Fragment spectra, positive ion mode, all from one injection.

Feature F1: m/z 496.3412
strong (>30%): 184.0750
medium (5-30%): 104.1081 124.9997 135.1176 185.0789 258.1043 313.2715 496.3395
[M+H]+ of LPC 16:0, C24H50NO7P (rule-based lipid annotation). The spectrum gives chain length, not branching or attachment site. Eluted at 7.1 min.
Fragment ions: m/z 104.1081 C5H14NO+; m/z 124.9997 C2H6O4P+; m/z 135.1176 C10H15+; m/z 184.0750 C5H15NO4P+; m/z 496.3395 C24H51NO7P+ (precursor)

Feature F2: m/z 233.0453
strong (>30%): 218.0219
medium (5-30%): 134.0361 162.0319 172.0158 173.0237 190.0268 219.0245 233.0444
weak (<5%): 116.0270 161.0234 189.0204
Ion formula C12H9O5+; adduct and structure open. Likely class: Coumarins and derivatives. Estimated probability 1.00. Eluted at 6.5 min.
Fragment ions: m/z 134.0361 C8H6O2+•; m/z 162.0319 C9H6O3+•; m/z 218.0219 C11H6O5+•; m/z 233.0444 C12H9O5+ (precursor)

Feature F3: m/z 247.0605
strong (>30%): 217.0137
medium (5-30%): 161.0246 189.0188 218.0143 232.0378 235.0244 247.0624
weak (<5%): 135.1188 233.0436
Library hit: Isopimpinellin; C13H10O5; [M+H]+; COc1c2ccoc2c(OC)c2oc(=O)ccc12. Belongs to Phenylpropanoids and polyketides > Coumarins and derivatives. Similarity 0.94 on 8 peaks. Eluted at 5.9 min.
Fragment ions: m/z 161.0246 C9H5O3+ (C4H6O2 lost); m/z 232.0378 C12H8O5+•; m/z 247.0624 C13H11O5+ (precursor)

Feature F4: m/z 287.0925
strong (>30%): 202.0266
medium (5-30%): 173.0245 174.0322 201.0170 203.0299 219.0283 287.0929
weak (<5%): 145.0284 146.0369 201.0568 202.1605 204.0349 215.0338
C16H15O5+; most likely C16H14O5 as [M+H]+. No structure assigned. Likely class: Coumarins and derivatives. Estimated probability 0.97. Eluted at 5.7 min.
Fragment ions: m/z 174.0322 C10H6O3+•; m/z 202.0266 C11H6O4+•; m/z 287.0929 C16H15O5+ (precursor)
Structure candidates for C16H14O5 [M+H]+, most likely first: Isooxypeucedanin, CC(C)C(=O)COc1c2ccoc2cc2oc(=O)ccc12 0.20; none of these 0.80

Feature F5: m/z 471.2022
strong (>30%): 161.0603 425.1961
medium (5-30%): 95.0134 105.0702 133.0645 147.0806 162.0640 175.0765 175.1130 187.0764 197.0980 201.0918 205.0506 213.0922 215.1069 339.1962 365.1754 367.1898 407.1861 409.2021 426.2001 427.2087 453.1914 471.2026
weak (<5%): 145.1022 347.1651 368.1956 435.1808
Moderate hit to Limonin, CC1(C)OC2CC(=O)OCC23C1CC(=O)C1(C)C3CCC2(C)C(c3ccoc3)OC(=O)C3OC321; C26H30O8 as [M+H]+. The formula is firmer than the structure. Class: Lipids and lipid-like molecules / Prenol lipids. Eluted at 5.5 min.
Fragment ions: m/z 95.0134 C5H3O2+; m/z 105.0702 C8H9+; m/z 133.0645 C9H9O+; m/z 147.0806 C10H11O+; m/z 161.0603 C10H9O2+; m/z 175.0765 C11H11O2+; m/z 187.0764 C12H11O2+; m/z 197.0980 C14H13O+; m/z 201.0918 C13H13O2+; m/z 205.0506 C11H9O4+; m/z 213.0922 C14H13O2+; m/z 215.1069 C14H15O2+; m/z 339.1962 C22H27O3+; m/z 365.1754 C23H25O4+; m/z 407.1861 C25H27O5+ (CH2O2 + H2O lost); m/z 409.2021 C25H29O5+ (CH2O3 lost); m/z 425.1961 C25H29O6+ (CH2O2 lost); m/z 435.1808 C26H27O6+ (2 H2O lost); m/z 453.1914 C26H29O7+ (H2O lost); m/z 471.2026 C26H31O8+ (precursor)

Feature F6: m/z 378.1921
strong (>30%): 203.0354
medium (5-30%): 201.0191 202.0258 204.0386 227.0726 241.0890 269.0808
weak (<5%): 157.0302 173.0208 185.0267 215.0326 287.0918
C20H28NO6+; most likely C20H24O6 as [M+NH4]+. No structure assigned. Likely class: Coumarins and derivatives. Estimated probability 0.98. Eluted at 5.6 min.
Fragment ions: m/z 203.0354 C11H7O4+
Structure candidates for C20H24O6 [M+NH4]+, most likely first: CCCCOC(C)(C)C(O)COc1c2occc2cc2ccc(=O)oc12 (in silico) 0.14; CCCCOC(C)(C)C(O)COc1c2ccoc2cc2oc(=O)ccc12 0.08; none of these 0.78

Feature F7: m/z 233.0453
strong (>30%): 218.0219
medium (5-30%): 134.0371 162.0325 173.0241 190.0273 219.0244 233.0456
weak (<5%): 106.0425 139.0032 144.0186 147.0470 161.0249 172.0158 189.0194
Ion formula C12H9O5+; adduct and structure open. Likely class: Coumarins and derivatives. Estimated probability 1.00. Eluted at 6.5 min.
Fragment ions: m/z 134.0371 C8H6O2+•; m/z 162.0325 C9H6O3+•; m/z 218.0219 C11H6O5+•; m/z 233.0456 C12H9O5+ (precursor)

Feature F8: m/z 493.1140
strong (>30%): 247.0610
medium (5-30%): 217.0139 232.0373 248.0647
Ion formula C26H21O10+; adduct and structure open. Likely class: Coumarins and derivatives. Estimated probability 0.98. Eluted at 5.3 min.
Fragment ions: m/z 232.0373 C12H8O5+•; m/z 247.0610 C13H11O5+

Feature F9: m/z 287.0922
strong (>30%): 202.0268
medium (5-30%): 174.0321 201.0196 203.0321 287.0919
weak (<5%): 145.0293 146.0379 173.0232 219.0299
C16H15O5+; most likely C16H14O5 as [M+H]+. No structure assigned. Likely class: Coumarins and derivatives. Estimated probability 0.98. Eluted at 5.7 min.
Fragment ions: m/z 174.0321 C10H6O3+•; m/z 202.0268 C11H6O4+•; m/z 287.0919 C16H15O5+ (precursor)
Structure candidates for C16H14O5 [M+H]+, most likely first: Isooxypeucedanin, CC(C)C(=O)COc1c2ccoc2cc2oc(=O)ccc12 0.20; none of these 0.80

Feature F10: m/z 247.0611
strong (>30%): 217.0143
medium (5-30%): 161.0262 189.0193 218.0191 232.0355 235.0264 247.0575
[M+H]+ of Isopimpinellin (C13H10O5); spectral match. COc1c2ccoc2c(OC)c2oc(=O)ccc12. (Phenylpropanoids and polyketides > Coumarins and derivatives). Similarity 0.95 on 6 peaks. Eluted at 7.1 min.

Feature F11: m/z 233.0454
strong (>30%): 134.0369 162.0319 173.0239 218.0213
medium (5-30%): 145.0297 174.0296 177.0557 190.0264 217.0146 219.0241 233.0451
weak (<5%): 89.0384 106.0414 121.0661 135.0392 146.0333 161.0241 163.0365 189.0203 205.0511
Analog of methoxsalen (COc1c2occc2cc2ccc(=O)oc12); mass difference +15.9949, +O. 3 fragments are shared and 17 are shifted. That gives C12H8O5 ([M+H]+). The formula is firmer than the structure. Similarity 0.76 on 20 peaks. Eluted at 6.6 min.
Fragment ions: m/z 89.0384 C7H5+; m/z 134.0369 C8H6O2+•; m/z 145.0297 C9H5O2+ (C3H4O3 lost); m/z 161.0241 C9H5O3+ (C3H4O2 lost); m/z 162.0319 C9H6O3+•; m/z 177.0557 C10H9O3+ (C2O2 lost); m/z 190.0264 C10H6O4+•; m/z 205.0511 C11H9O4+ (CO lost); m/z 218.0213 C11H6O5+•; m/z 233.0451 C12H9O5+ (precursor)

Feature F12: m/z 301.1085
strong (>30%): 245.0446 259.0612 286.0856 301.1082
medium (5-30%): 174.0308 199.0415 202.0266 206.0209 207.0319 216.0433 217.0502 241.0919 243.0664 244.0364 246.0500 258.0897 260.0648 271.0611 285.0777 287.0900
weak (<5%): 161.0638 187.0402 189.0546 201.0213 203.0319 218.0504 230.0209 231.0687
C17H17O5+; most likely C17H16O5 as [M+H]+. No structure assigned. Estimated probability 0.90. Eluted at 6.2 min.
Fragment ions: m/z 202.0266 C11H6O4+•; m/z 216.0433 C12H8O4+•; m/z 217.0502 C12H9O4+ (C5H8O lost); m/z 243.0664 C14H11O4+ (C3H6O lost); m/z 244.0364 C13H8O5+•; m/z 245.0446 C13H9O5+ (C4H8 lost); m/z 259.0612 C14H11O5+ (C3H6 lost); m/z 271.0611 C15H11O5+ (C2H6 lost); m/z 285.0777 C16H13O5+ (CH4 lost); m/z 286.0856 C16H14O5+•; m/z 301.1082 C17H17O5+ (precursor)
Structure candidates for C17H16O5 [M+H]+, most likely first: C=CC(C)(C)c1cc2c(OC)c3ccoc3c(O)c2oc1=O (in silico) 0.07; C=CC(C)(C)c1cc2c(O)c3ccoc3c(OC)c2oc1=O (in silico) 0.03; none of these 0.90

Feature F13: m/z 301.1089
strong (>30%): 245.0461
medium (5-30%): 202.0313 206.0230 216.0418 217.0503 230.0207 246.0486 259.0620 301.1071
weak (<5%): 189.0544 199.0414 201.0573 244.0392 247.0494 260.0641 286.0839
C17H17O5+; most likely C17H16O5 as [M+H]+. No structure assigned. Likely class: Coumarins and derivatives. Estimated probability 0.94. Eluted at 6.2 min.
Fragment ions: m/z 217.0503 C12H9O4+ (C5H8O lost); m/z 245.0461 C13H9O5+ (C4H8 lost); m/z 259.0620 C14H11O5+ (C3H6 lost); m/z 301.1071 C17H17O5+ (precursor)
Structure candidates for C17H16O5 [M+H]+, most likely first: C=CC(C)(C)c1cc2c(OC)c3ccoc3c(O)c2oc1=O (in silico) 0.07; C=CC(C)(C)c1cc2c(O)c3ccoc3c(OC)c2oc1=O (in silico) 0.03; none of these 0.90

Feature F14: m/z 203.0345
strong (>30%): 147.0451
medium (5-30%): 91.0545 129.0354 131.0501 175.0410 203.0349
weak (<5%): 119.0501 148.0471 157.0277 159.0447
Ion formula C11H7O4+; adduct and structure open. Likely class: Coumarins and derivatives. Estimated probability 1.00. Eluted at 6.3 min.
Fragment ions: m/z 131.0501 C9H7O+ (C2O3 lost); m/z 147.0451 C9H7O2+ (C2O2 lost); m/z 175.0410 C10H7O3+ (CO lost); m/z 203.0349 C11H7O4+ (precursor)

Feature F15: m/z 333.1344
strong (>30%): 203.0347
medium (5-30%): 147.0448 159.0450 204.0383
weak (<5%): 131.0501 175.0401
C18H21O6+; most likely C18H20O6 as [M+H]+. No structure assigned. Likely class: Coumarins and derivatives. Estimated probability 0.99. Eluted at 5.9 min.
Fragment ions: m/z 147.0448 C9H7O2+; m/z 159.0450 C10H7O2+; m/z 203.0347 C11H7O4+
Structure candidates for C18H20O6 [M+H]+, most likely first: CCOC(C)(C)C(O)COc1c2ccoc2cc2oc(=O)ccc12 0.30; CCOC(COc1c2ccoc2cc2oc(=O)ccc12)C(C)(C)O (in silico) 0.03; none of these 0.67

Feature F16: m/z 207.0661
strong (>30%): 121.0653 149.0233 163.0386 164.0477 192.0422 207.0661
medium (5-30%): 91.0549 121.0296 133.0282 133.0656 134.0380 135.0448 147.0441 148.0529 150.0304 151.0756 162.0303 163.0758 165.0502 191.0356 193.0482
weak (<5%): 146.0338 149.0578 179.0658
Neutral formula C11H10O4 ([M+H]+); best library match Citropten, SMILES COc1cc(OC)cc2oc(=O)ccc12. Class: Phenylpropanoids and polyketides > Coumarins and derivatives. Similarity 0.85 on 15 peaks. Eluted at 5.6 min.
Fragment ions: m/z 91.0549 C7H7+; m/z 121.0653 C8H9O+ (C3H2O3 lost); m/z 133.0282 C8H5O2+ (C3H6O2 lost); m/z 133.0656 C9H9O+ (C2H2O3 lost); m/z 147.0441 C9H7O2+ (C2H4O2 lost); m/z 148.0529 C9H8O2+•; m/z 149.0233 C8H5O3+ (C3H6O lost); m/z 151.0756 C9H11O2+ (C2O2 lost); m/z 163.0758 C10H11O2+ (CO2 lost); m/z 164.0477 C9H8O3+•; m/z 191.0356 C10H7O4+ (CH4 lost); m/z 192.0422 C10H8O4+•; m/z 207.0661 C11H11O4+ (precursor)

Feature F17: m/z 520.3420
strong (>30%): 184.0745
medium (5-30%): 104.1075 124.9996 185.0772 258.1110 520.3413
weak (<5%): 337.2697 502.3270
Lipid: LPC 18:2 (C26H50NO7P, [M+H]+). Eluted at 6.8 min.
Fragment ions: m/z 104.1075 C5H14NO+; m/z 124.9996 C2H6O4P+; m/z 184.0745 C5H15NO4P+; m/z 258.1110 C8H21NO6P+; m/z 520.3413 C26H51NO7P+ (precursor)

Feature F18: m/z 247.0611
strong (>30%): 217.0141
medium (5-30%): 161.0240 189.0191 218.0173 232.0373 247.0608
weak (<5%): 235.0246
[M+H]+, C13H10O5, COc1c2ccoc2c(OC)c2oc(=O)ccc12, Isopimpinellin [level 2]. Compound class: Phenylpropanoids and polyketides / Coumarins and derivatives. Eluted at 5.2 min.
Fragment ions: m/z 161.0240 C9H5O3+ (C4H6O2 lost); m/z 232.0373 C12H8O5+•; m/z 247.0608 C13H11O5+ (precursor)

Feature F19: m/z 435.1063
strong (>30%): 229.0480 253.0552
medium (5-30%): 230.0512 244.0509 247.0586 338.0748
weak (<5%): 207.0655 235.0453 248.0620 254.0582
Ion formula C22H20NaO8+; adduct and structure open. Estimated probability 0.99. Eluted at 5.1 min.
Fragment ions: m/z 229.0480 C11H10NaO4+; m/z 244.0509 C15H9NaO2+•; m/z 247.0586 C11H12NaO5+

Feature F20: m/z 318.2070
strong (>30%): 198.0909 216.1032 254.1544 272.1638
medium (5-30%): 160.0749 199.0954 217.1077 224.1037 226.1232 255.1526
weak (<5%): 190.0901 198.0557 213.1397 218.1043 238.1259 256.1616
Ion formula C19H28NO3+; adduct and structure open. Estimated probability 0.97. Eluted at 7.1 min.
Fragment ions: m/z 216.1032 C13H14NO2+; m/z 254.1544 C17H20NO+ (C2H8O2 lost)

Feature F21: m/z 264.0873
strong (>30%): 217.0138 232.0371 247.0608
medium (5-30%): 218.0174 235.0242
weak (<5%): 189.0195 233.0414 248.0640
Level 2: Isopimpinellin | C13H10O5 | [M+NH4]+ | COc1c2ccoc2c(OC)c2oc(=O)ccc12. Belongs to Coumarins and derivatives. Eluted at 5.2 min.
Fragment ions: m/z 232.0371 C12H8O5+•; m/z 247.0608 C13H11O5+ (NH3 lost)

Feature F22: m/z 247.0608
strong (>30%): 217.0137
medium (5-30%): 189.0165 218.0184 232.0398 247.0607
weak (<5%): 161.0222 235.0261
[M+H]+ of Isopimpinellin (C13H10O5); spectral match. COc1c2ccoc2c(OC)c2oc(=O)ccc12. Belongs to Coumarins and derivatives. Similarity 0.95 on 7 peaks. Eluted at 5.8 min.

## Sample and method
Source given for the study: food metagenome
Acquired on: maXis
Sample metadata: extract: ethanol-water (19:1); food category: food_source_plant; setting: solid material, frozen; method: C18 reverse phase UHPLC, ESI positive, Bruker maXis impact HD; material: Lime_raw
Data set: GFOP - Food - Beverage - Data set 1
Keywords: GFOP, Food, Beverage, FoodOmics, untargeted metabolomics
